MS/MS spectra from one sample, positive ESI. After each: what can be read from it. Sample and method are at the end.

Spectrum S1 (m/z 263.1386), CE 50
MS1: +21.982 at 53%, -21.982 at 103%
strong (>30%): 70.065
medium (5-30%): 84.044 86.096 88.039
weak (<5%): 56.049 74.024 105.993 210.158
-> Ion formula probably C14H19N2O3+. RT = 786 s.
Peak formulas, by exact mass: 88.039 C3H6NO2+; 86.096 C5H12N+; 84.044 C4H6NO+; 74.024 C2H4NO2+; 70.065 C4H8N+

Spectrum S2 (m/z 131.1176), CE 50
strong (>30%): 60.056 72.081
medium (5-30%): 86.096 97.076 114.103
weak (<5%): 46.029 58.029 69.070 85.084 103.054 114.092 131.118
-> Likely formula C6H14N2O ([M+H]+, ion C6H15N2O+). RT = 786 s.
Peak formulas, by exact mass: 131.118 C6H15N2O+ precursor; 114.092 C6H12NO+; 97.076 C5H9N2+; 86.096 C5H12N+; 72.081 C4H10N+; 69.070 C5H9+

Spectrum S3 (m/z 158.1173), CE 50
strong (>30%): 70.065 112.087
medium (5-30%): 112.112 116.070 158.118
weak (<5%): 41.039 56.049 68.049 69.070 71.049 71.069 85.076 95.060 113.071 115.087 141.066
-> Likely formula C8H15NO2 ([M+H]+, ion C8H16NO2+). RT = 786 s.
Peak formulas, by exact mass: 158.118 C8H16NO2+ precursor; 116.070 C5H10NO2+; 112.112 C7H14N+; 71.049 C4H7O+; 70.065 C4H8N+; 56.049 C3H6N+

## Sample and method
Sample origin: Escherichia coli
MS platform: Thermo Orbitrap Exploris 240
Material: culture supernatant
Strain: clinical isolate
Dose: 4x MIC
Time: 4 h
Project: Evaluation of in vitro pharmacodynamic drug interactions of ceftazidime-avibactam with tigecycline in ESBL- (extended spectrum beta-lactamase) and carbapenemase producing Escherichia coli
